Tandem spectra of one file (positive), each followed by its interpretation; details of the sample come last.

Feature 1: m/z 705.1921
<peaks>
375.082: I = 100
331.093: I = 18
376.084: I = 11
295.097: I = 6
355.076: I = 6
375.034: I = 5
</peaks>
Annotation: No confident match or formula. RT = 3.4 min

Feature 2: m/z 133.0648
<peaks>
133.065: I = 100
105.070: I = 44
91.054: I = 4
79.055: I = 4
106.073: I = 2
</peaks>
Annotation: The ion is C9H9O+. Confidence 1.00. RT = 3.2 min.
Annotated peaks: m/z 79.055 C6H7+ (C3H2O lost) | m/z 91.054 C7H7+ (C2H2O lost) | m/z 105.070 C8H9+ (CO lost) | m/z 133.065 C9H9O+ precursor

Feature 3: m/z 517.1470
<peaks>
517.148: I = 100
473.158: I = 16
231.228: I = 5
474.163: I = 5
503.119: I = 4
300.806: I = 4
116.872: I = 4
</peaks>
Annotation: Not annotated. RT = 3.6 min

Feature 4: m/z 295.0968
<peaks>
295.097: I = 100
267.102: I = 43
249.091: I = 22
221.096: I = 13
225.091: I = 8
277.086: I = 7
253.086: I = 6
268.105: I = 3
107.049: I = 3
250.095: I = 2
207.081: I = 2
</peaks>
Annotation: The ion is C18H15O4+. Confidence 1.00. RT = 3.5 min.
Annotated peaks: m/z 107.049 C7H7O+ | m/z 207.081 C15H11O+ (C3H4O3 lost) | m/z 221.096 C16H13O+ (C2H2O3 lost) | m/z 225.091 C15H13O2+ (C3H2O2 lost) | m/z 249.091 C17H13O2+ (CH2O2 lost) | m/z 253.086 C16H13O3+ (C2H2O lost) | m/z 267.102 C17H15O3+ (CO lost) | m/z 277.086 C18H13O3+ (H2O lost) | m/z 295.097 C18H15O4+ precursor

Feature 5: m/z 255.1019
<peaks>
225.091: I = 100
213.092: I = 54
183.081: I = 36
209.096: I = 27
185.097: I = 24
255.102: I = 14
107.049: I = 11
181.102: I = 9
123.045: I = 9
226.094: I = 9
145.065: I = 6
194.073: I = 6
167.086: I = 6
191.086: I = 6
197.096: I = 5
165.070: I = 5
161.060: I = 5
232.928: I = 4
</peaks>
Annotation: The ion is C16H15O3+. Confidence 1.00. RT = 3.3 min.
Annotated peaks: m/z 107.049 C7H7O+ | m/z 123.045 C7H7O2+ | m/z 145.065 C10H9O+ | m/z 161.060 C10H9O2+ (C6H6O lost) | m/z 165.070 C13H9+ (C3H6O3 lost) | m/z 167.086 C13H11+ (C3H4O3 lost) | m/z 181.102 C14H13+ (C2H2O3 lost) | m/z 183.081 C13H11O+ (C3H4O2 lost) | m/z 185.097 C13H13O+ (C3H2O2 lost) | m/z 191.086 C15H11+ (CH2O2 + H2O lost) | m/z 197.096 C14H13O+ (C2H2O2 lost) | m/z 209.096 C15H13O+ (CH2O2 lost) | m/z 213.092 C14H13O2+ (C2H2O lost) | m/z 225.091 C15H13O2+ (CH2O lost) | m/z 255.102 C16H15O3+ precursor

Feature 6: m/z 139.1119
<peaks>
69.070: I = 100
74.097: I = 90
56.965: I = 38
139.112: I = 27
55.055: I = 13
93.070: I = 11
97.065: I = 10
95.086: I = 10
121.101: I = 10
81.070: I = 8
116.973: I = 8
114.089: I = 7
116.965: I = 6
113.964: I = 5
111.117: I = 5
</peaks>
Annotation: The ion is C9H15O+. Confidence 1.00. RT = 3.6 min.
Annotated peaks: m/z 55.055 C4H7+ (C5H8O lost) | m/z 69.070 C5H9+ (C4H6O lost) | m/z 81.070 C6H9+ (C3H6O lost) | m/z 93.070 C7H9+ (C2H6O lost) | m/z 95.086 C7H11+ (C2H4O lost) | m/z 97.065 C6H9O+ (C3H6 lost) | m/z 111.117 C8H15+ (CO lost) | m/z 121.101 C9H13+ (H2O lost) | m/z 139.112 C9H15O+ precursor
Chance of each structure: Trans,cis-2,6-Nonadienal, CCC=CCCC=CC=O as [M+H]+ (0.10) | 4-Hydroxynonenal, CCCCCC(O)C=CC=O as [M+H-H2O]+ (0.05) | 2-prop-2-enylcyclohexan-1-one, C=CCC1CCCCC1=O as [M+H]+ (0.03) | other (0.82)

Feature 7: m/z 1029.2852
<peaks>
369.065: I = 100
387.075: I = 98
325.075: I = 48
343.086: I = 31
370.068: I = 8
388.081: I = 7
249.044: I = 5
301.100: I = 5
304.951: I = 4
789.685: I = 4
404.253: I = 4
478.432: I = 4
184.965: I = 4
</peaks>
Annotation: No confident match or formula. RT = 3.4 min

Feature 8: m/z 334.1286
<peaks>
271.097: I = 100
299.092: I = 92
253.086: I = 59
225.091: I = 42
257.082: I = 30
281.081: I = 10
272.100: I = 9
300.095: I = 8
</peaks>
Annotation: The ion is C17H20NO6+. Confidence 1.00. RT = 3.2 min.
Annotated peaks: m/z 225.091 C15H13O2+ | m/z 253.086 C16H13O3+ (CH7NO3 lost) | m/z 257.082 C15H13O4+ (C2H7NO2 lost) | m/z 271.097 C16H15O4+ (CH5NO2 lost) | m/z 281.081 C17H13O4+ (2 H2O + NH3 lost) | m/z 299.092 C17H15O5+ (H2O + NH3 lost)

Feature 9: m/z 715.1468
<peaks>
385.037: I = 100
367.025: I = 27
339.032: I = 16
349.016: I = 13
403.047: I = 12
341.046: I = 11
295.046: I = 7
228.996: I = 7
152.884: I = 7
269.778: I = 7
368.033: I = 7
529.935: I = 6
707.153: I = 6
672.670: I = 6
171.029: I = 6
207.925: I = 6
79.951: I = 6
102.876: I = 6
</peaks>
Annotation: Unassigned. RT = 3.4 min

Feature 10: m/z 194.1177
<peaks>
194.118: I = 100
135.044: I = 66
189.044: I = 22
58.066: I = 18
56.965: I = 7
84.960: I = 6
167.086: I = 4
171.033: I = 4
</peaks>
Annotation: The ion is C11H16NO2+. Confidence 1.00. RT = 3.6 min.
Annotated peaks: m/z 58.066 C3H8N+ | m/z 135.044 C8H7O2+ (C3H9N lost) | m/z 194.118 C11H16NO2+ precursor
Chance of each structure for C11H16NO2 [M]+: (4-carboxyphenyl)methyl-trimethylazanium, C[N+](C)(C)Cc1ccc(C(=O)O)cc1 (0.33) | (3-carboxyphenyl)methyl-trimethylazanium, C[N+](C)(C)Cc1cccc(C(=O)O)c1 (0.13) | other (0.54)

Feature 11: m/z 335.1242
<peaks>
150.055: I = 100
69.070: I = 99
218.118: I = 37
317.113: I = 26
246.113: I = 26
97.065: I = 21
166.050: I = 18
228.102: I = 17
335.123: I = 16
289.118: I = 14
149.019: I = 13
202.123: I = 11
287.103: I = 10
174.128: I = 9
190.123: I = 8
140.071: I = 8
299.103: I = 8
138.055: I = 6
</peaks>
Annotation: The ion is C16H19N2O6+. Confidence 0.95. RT = 3.5 min.
Annotated peaks: m/z 69.070 C5H9+ | m/z 97.065 C6H9O+ | m/z 138.055 C7H8NO2+ | m/z 140.071 C7H10NO2+ | m/z 149.019 C3H5N2O5+ | m/z 150.055 C8H8NO2+ | m/z 166.050 C8H8NO3+ | m/z 174.128 C12H16N+ | m/z 190.123 C12H16NO+ | m/z 202.123 C13H16NO+ | m/z 218.118 C13H16NO2+ | m/z 228.102 C14H14NO2+ | m/z 246.113 C14H16NO3+ (C2H3NO3 lost) | m/z 287.103 C15H15N2O4+ (CH4O2 lost) | m/z 289.118 C15H17N2O4+ (CH2O2 lost) | m/z 299.103 C16H15N2O4+ (2 H2O lost) | m/z 317.113 C16H17N2O5+ (H2O lost) | m/z 335.123 C16H19N2O6+ precursor

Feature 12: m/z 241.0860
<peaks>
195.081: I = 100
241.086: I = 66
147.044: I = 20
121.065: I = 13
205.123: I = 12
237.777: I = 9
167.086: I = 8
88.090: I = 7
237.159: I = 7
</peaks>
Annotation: Likely formula C15H12O3 ([M+H]+, ion C15H13O3+). Confidence 0.77. RT = 3.4 min.
Annotated peaks: m/z 121.065 C8H9O+ | m/z 147.044 C9H7O2+ (C6H6O lost) | m/z 167.086 C13H11+ (C2H2O3 lost) | m/z 195.081 C14H11O+ (CH2O2 lost) | m/z 241.086 C15H13O3+ precursor
Chance of each structure for C15H12O3 [M+H]+: 2-(6H-benzo[c]chromen-3-yl)acetic acid, O=C(O)Cc1ccc2c(c1)OCc1ccccc1-2 (0.22) | other (0.78)

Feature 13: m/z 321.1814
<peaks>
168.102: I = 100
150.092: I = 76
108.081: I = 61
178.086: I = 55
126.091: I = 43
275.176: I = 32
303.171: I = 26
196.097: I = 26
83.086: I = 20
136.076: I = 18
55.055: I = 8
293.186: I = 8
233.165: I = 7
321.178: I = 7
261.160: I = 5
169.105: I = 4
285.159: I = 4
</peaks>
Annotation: Likely formula C17H24N2O4 ([M+H]+, ion C17H25N2O4+). Confidence 0.92. RT = 3.6 min.
Annotated peaks: m/z 55.055 C4H7+ | m/z 83.086 C6H11+ | m/z 108.081 C7H10N+ | m/z 126.091 C7H12NO+ | m/z 136.076 C8H10NO+ | m/z 150.092 C9H12NO+ | m/z 168.102 C9H14NO2+ | m/z 178.086 C10H12NO2+ | m/z 196.097 C10H14NO3+ | m/z 233.165 C14H21N2O+ (C3H4O3 lost) | m/z 261.160 C15H21N2O2+ (C2H4O2 lost) | m/z 275.176 C16H23N2O2+ (CH2O2 lost) | m/z 285.159 C17H21N2O2+ (2 H2O lost) | m/z 293.186 C16H25N2O3+ (CO lost) | m/z 303.171 C17H23N2O3+ (H2O lost) | m/z 321.178 C17H25N2O4+ precursor

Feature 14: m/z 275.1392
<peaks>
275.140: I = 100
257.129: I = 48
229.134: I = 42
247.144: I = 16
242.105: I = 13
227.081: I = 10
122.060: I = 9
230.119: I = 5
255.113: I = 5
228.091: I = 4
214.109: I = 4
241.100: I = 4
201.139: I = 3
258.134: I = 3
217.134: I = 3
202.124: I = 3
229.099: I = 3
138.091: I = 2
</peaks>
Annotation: Likely formula C15H18N2O3 ([M+H]+, ion C15H19N2O3+). Confidence 0.96. RT = 3.3 min.
Annotated peaks: m/z 122.060 C7H8NO+ | m/z 138.091 C8H12NO+ | m/z 201.139 C13H17N2+ (C2H2O3 lost) | m/z 202.124 C13H16NO+ (C2H3NO2 lost) | m/z 217.134 C13H17N2O+ (C2H2O2 lost) | m/z 227.081 C13H11N2O2+ (C2H8O lost) | m/z 229.134 C14H17N2O+ (CH2O2 lost) | m/z 230.119 C14H16NO2+ (CH3NO lost) | m/z 242.105 C14H14N2O2+• | m/z 247.144 C14H19N2O2+ (CO lost) | m/z 257.129 C15H17N2O2+ (H2O lost) | m/z 275.140 C15H19N2O3+ precursor

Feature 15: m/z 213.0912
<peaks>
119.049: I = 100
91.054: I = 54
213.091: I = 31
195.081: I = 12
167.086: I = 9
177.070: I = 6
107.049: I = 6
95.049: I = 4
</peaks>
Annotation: The ion is C14H13O2+. Likely class: Stilbenes. Confidence 1.00. RT = 3.6 min.
Annotated peaks: m/z 91.054 C7H7+ | m/z 95.049 C6H7O+ | m/z 107.049 C7H7O+ | m/z 119.049 C8H7O+ (C6H6O lost) | m/z 167.086 C13H11+ (CH2O2 lost) | m/z 177.070 C14H9+ (2 H2O lost) | m/z 195.081 C14H11O+ (H2O lost) | m/z 213.091 C14H13O2+ precursor

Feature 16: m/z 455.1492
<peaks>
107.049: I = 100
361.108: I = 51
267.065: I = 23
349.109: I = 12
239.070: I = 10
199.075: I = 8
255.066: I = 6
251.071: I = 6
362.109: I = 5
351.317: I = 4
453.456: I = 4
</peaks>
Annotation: Likely formula C28H22O6 ([M+H]+, ion C28H23O6+). Confidence 0.99. RT = 3.4 min.
Annotated peaks: m/z 107.049 C7H7O+ | m/z 199.075 C13H11O2+ | m/z 239.070 C15H11O3+ | m/z 251.071 C16H11O3+ | m/z 255.066 C15H11O4+ | m/z 267.065 C16H11O4+ | m/z 361.108 C22H17O5+ (C6H6O lost)
Chance of each structure for C28H22O6 [M+H]+: Ampelopsin F, Oc1ccc(C2c3c(O)cc(O)cc3C3c4c(O)cc(O)cc4C2C3c2ccc(O)cc2)cc1 (0.36) | Oc1ccc(CC2=C(c3cc(O)cc(O)c3)C(c3ccc(O)cc3)c3c(O)cc(O)cc32)cc1 (0.19) | Pallidol, Oc1ccc(C2c3c(O)cc(O)cc3C3C(c4ccc(O)cc4)c4c(O)cc(O)cc4C23)cc1 (0.17) | Ampelopsin D, Oc1ccc(C=C2c3cc(O)cc(O)c3C(c3cc(O)cc(O)c3)C2c2ccc(O)cc2)cc1 (0.05) | Oc1ccc(C2c3cc(O)cc(O)c3C3C(c4ccc(O)cc4)c4cc(O)cc(O)c4C23)cc1 (0.03) | other (0.20)

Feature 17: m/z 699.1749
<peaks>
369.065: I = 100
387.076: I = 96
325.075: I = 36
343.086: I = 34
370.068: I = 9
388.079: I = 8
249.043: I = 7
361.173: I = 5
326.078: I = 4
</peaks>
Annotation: Unknown. RT = 3.4 min

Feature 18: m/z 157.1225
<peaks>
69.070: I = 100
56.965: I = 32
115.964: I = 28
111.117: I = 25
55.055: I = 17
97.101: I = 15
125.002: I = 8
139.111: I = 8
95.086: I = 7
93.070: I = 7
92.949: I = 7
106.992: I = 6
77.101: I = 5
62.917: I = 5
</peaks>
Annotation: Likely formula C9H16O2 ([M+H]+, ion C9H17O2+). Confidence 0.96. RT = 3.6 min.
Annotated peaks: m/z 55.055 C4H7+ | m/z 69.070 C5H9+ (C4H8O2 lost) | m/z 93.070 C7H9+ (C2H8O2 lost) | m/z 95.086 C7H11+ (C2H6O2 lost) | m/z 97.101 C7H13+ (C2H4O2 lost) | m/z 111.117 C8H15+ (CH2O2 lost) | m/z 139.111 C9H15O+ (H2O lost)

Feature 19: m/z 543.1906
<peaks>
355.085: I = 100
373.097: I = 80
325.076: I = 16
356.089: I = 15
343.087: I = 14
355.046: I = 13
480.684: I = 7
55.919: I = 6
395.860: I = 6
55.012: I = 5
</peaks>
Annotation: Not annotated. RT = 3.2 min

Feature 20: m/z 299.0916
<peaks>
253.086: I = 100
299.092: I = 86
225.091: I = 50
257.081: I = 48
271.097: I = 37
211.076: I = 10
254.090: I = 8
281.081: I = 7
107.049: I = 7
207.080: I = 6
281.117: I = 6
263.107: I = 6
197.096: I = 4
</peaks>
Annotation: The ion is C17H15O5+. Confidence 1.00. RT = 3.2 min.
Annotated peaks: m/z 107.049 C7H7O+ | m/z 197.096 C14H13O+ | m/z 207.080 C15H11O+ (C2H4O4 lost) | m/z 211.076 C14H11O2+ (C3H4O3 lost) | m/z 225.091 C15H13O2+ (C2H2O3 lost) | m/z 253.086 C16H13O3+ (CH2O2 lost) | m/z 257.081 C15H13O4+ (C2H2O lost) | m/z 271.097 C16H15O4+ (CO lost) | m/z 281.081 C17H13O4+ (H2O lost) | m/z 299.092 C17H15O5+ precursor

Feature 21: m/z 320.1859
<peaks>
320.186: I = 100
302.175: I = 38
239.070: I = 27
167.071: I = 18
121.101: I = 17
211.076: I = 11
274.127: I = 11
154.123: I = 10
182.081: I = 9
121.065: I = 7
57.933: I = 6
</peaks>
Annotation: The ion is C18H26NO4+. Confidence 0.99. RT = 3.3 min.
Annotated peaks: m/z 121.065 C8H9O+ | m/z 121.101 C9H13+ | m/z 154.123 C9H16NO+ | m/z 167.071 C9H11O3+ | m/z 182.081 C9H12NO3+ | m/z 302.175 C18H24NO3+ (H2O lost) | m/z 320.186 C18H26NO4+ precursor

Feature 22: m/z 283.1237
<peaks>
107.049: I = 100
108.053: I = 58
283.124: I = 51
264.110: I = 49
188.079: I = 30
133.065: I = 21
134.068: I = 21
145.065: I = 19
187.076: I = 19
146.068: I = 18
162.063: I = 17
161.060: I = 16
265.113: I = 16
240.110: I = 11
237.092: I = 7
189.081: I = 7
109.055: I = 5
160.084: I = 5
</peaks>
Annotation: Unassigned. RT = 3.2 min

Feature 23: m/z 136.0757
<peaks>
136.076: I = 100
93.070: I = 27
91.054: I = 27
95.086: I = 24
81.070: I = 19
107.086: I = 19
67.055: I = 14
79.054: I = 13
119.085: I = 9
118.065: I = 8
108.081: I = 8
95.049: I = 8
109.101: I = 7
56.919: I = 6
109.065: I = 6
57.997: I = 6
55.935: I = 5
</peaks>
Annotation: The ion is C8H10NO+. Confidence 1.00. RT = 3.3 min.
Annotated peaks: m/z 67.055 C5H7+ (C3H3NO lost) | m/z 79.054 C6H7+ (C2H3NO lost) | m/z 81.070 C6H9+ (C2HNO lost) | m/z 91.054 C7H7+ (CH3NO lost) | m/z 93.070 C7H9+ (HNCO lost) | m/z 95.049 C6H7O+ (C2H3N lost) | m/z 108.081 C7H10N+ (CO lost) | m/z 109.065 C7H9O+ (HCN lost) | m/z 118.065 C8H8N+ (H2O lost) | m/z 136.076 C8H10NO+ precursor

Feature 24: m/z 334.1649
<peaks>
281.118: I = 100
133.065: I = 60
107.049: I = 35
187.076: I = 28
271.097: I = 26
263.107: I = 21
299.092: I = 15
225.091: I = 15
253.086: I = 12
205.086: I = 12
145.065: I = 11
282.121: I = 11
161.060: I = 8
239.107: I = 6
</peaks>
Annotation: Likely formula C18H20O5 ([M+NH4]+, ion C18H24NO5+). Confidence 0.99. RT = 3.2 min.
Annotated peaks: m/z 107.049 C7H7O+ | m/z 133.065 C9H9O+ | m/z 145.065 C10H9O+ | m/z 161.060 C10H9O2+ | m/z 187.076 C12H11O2+ | m/z 205.086 C12H13O3+ | m/z 225.091 C15H13O2+ | m/z 239.107 C16H15O2+ (C2H9NO3 lost) | m/z 253.086 C16H13O3+ (C2H11NO2 lost) | m/z 263.107 C18H15O2+ (H9NO3 lost) | m/z 271.097 C16H15O4+ (C2H9NO lost) | m/z 281.118 C18H17O3+ (2 H2O + NH3 lost)

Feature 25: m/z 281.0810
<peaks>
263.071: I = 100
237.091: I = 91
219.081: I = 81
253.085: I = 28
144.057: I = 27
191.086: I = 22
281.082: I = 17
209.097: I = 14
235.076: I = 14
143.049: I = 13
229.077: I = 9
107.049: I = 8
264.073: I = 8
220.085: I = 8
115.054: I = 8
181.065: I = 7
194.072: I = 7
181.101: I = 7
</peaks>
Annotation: The ion is C17H13O4+. Likely class: Naphthalenes. Confidence 1.00. RT = 3.2 min.
Annotated peaks: m/z 107.049 C7H7O+ | m/z 115.054 C9H7+ | m/z 143.049 C10H7O+ | m/z 144.057 C10H8O+• | m/z 181.065 C13H9O+ | m/z 181.101 C14H13+ (C3O4 lost) | m/z 191.086 C15H11+ (C2H2O4 lost) | m/z 209.097 C15H13O+ (C2O3 lost) | m/z 219.081 C16H11O+ (CH2O3 lost) | m/z 235.076 C16H11O2+ (CH2O2 lost) | m/z 237.091 C16H13O2+ (CO2 lost) | m/z 253.085 C16H13O3+ (CO lost) | m/z 263.071 C17H11O3+ (H2O lost) | m/z 281.082 C17H13O4+ precursor

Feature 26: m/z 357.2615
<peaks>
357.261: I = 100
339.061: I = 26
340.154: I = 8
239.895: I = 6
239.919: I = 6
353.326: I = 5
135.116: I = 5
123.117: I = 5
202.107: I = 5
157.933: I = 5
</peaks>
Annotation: No confident match or formula. RT = 3.3 min

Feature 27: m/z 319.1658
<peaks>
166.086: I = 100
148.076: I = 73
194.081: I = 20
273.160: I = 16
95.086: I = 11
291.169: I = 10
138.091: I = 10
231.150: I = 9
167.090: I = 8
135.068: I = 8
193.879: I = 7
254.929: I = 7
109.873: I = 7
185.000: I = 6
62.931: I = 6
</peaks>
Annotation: Likely formula C17H22N2O4 ([M+H]+, ion C17H23N2O4+). Confidence 0.91. RT = 3.5 min.
Annotated peaks: m/z 95.086 C7H11+ | m/z 138.091 C8H12NO+ | m/z 148.076 C9H10NO+ | m/z 166.086 C9H12NO2+ | m/z 194.081 C10H12NO3+ | m/z 231.150 C14H19N2O+ (C3H4O3 lost) | m/z 273.160 C16H21N2O2+ (CH2O2 lost)

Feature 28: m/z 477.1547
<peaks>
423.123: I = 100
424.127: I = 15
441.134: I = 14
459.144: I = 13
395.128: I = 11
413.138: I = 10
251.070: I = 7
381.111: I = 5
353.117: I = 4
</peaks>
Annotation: Likely formula C27H24O8 ([M+H]+, ion C27H25O8+). Confidence 0.90. RT = 3.6 min.
Annotated peaks: m/z 251.070 C16H11O3+ | m/z 353.117 C24H17O3+ | m/z 395.128 C26H19O4+ (CH6O4 lost) | m/z 413.138 C26H21O5+ (CH2O2 + H2O lost) | m/z 423.123 C27H19O5+ (3 H2O lost) | m/z 441.134 C27H21O6+ (2 H2O lost) | m/z 459.144 C27H23O7+ (H2O lost)

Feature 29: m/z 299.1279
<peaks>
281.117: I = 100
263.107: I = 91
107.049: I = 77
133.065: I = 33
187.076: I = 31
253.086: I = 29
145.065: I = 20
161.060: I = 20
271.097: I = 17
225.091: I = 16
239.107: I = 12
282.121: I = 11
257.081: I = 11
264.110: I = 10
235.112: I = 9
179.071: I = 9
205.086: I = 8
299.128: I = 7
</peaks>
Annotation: [M+H]+ of C18H18O4. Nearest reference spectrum Enterolactone, Oc1cccc(CC2COC(=O)C2Cc2cccc(O)c2)c1; the fit is partial, so an isomer is as likely. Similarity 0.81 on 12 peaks. RT = 3.2 min.
Annotated peaks: m/z 107.049 C7H7O+ | m/z 133.065 C9H9O+ | m/z 145.065 C10H9O+ | m/z 161.060 C10H9O2+ | m/z 179.071 C10H11O3+ | m/z 187.076 C12H11O2+ | m/z 205.086 C12H13O3+ (C6H6O lost) | m/z 235.112 C17H15O+ (CH2O2 + H2O lost) | m/z 239.107 C16H15O2+ (C2H4O2 lost) | m/z 263.107 C18H15O2+ (2 H2O lost) | m/z 281.117 C18H17O3+ (H2O lost) | m/z 299.128 C18H19O4+ precursor

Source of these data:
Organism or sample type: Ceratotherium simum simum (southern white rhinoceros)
Instrument: Q Exactive
Sample metadata: sex: female; extract: methanol-water (1:1); health: healthy; material: feces; method: C18 reverse phase, positive ESI, Q Exactive
Title: SD Zoo - Rhino fecal samples 2019
Keywords: Rhino, fecal
Repository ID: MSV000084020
